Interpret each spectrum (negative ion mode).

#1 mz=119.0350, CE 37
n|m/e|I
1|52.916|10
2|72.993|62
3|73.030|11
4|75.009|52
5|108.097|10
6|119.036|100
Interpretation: The ion is C4H7O4-. Class: Organooxygen compounds. Retention time: 56.9 min.
Fragment ions: m/z 119.036 C4H7O4- (precursor); m/z 75.009 C2H3O3-; m/z 73.030 C3H5O2-; m/z 72.993 C2HO3-

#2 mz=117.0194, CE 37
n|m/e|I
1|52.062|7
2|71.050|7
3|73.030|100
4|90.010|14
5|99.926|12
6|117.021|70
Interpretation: The ion is C4H5O4-. Retention time: 57.3 min.
Fragment ions: m/z 73.030 C3H5O2-

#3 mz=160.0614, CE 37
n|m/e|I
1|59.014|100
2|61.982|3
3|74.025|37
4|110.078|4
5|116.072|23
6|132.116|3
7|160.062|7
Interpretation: Likely formula C6H11NO4 ([M-H]-, ion C6H10NO4-). Retention time: 57.0 min.
Fragment ions: m/z 160.062 C6H10NO4- (precursor); m/z 116.072 C5H10NO2-; m/z 74.025 C2H4NO2-; m/z 59.014 C2H3O2-
Possible structures for C6H11NO4 [M-H]- (probability): 4-[acetyl(hydroxy)amino]butanoic acid, CC(=O)N(O)CCCC(=O)O: 25%; something else: 75%

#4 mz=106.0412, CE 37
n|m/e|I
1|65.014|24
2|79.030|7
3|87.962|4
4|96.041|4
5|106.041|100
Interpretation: The ion is C5H4N3-. Retention time: 57.4 min.
Fragment ions: m/z 106.041 C5H4N3- (precursor); m/z 79.030 C4H3N2-; m/z 65.014 C3HN2-

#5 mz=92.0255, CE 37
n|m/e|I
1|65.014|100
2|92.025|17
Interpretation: Likely formula C4H3N3 ([M-H]-, ion C4H2N3-). Class: Organonitrogen compounds. Retention time: 57.3 min.
Fragment ions: m/z 92.025 C4H2N3- (precursor); m/z 65.014 C3HN2-
Possible structures for C4H3N3 [M-H]- (probability): 2-(aminomethylidene)propanedinitrile, N#CC(C#N)=CN: 47%; 2-aminobut-2-enedinitrile, N#CC=C(N)C#N: 5%; 1H-pyrazole-4-carbonitrile, N#Cc1cn[nH]c1: 4%; something else: 44%

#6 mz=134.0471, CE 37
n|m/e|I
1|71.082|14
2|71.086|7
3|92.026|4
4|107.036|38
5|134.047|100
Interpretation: The ion is C5H4N5-. Retention time: 57.1 min.
Fragment ions: m/z 134.047 C5H4N5- (precursor); m/z 107.036 C4H3N4-; m/z 92.026 C4H2N3-

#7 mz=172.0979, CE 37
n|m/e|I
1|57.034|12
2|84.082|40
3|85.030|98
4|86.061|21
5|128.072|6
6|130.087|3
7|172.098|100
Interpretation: The ion is C8H14NO3-. Retention time: 57.2 min.
Fragment ions: m/z 172.098 C8H14NO3- (precursor); m/z 128.072 C6H10NO2-; m/z 86.061 C4H8NO-; m/z 85.030 C4H5O2-; m/z 84.082 C5H10N-; m/z 57.034 C3H5O-

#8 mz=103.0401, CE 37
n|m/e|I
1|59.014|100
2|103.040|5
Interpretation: The ion is C4H7O3-. Retention time: 57.4 min.
Fragment ions: m/z 103.040 C4H7O3- (precursor); m/z 59.014 C2H3O2-

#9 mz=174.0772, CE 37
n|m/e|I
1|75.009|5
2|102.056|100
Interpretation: Likely formula C7H13NO4 ([M-H]-, ion C7H12NO4-). Class: Carboxylic acids and derivatives. Retention time: 57.1 min.
Fragment ions: m/z 102.056 C4H8NO2-; m/z 75.009 C2H3O3-

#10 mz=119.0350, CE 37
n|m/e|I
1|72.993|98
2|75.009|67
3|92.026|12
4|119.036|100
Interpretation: The ion is C4H7O4-. Retention time: 57.3 min.
Fragment ions: m/z 119.036 C4H7O4- (precursor); m/z 75.009 C2H3O3-; m/z 72.993 C2HO3-

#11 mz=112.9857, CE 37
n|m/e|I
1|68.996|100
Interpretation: The ion is C2F3O2-. Class: Carboxylic acids and derivatives. May be an in-source fragment. Retention time: 57.1 min.
Fragment ions: m/z 68.996 CF3-

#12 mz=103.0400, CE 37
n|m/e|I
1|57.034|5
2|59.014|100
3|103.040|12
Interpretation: The ion is C4H7O3-. Retention time: 57.0 min.
Fragment ions: m/z 103.040 C4H7O3- (precursor); m/z 59.014 C2H3O2-; m/z 57.034 C3H5O-

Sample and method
Organism or sample type: Mus musculus
Acquired on: Thermo Q Exactive Plus Orbitrap
Time: 60 min after glutamine
Material: primary hepatocytes
Treatment: 5 mM glutamine resupply after glutamine-free medium
Genotype: GLS2 knockout
This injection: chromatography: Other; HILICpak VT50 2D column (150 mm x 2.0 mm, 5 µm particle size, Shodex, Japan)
Dataset: GLS2KO vs WT mouse hepatocytes
Repository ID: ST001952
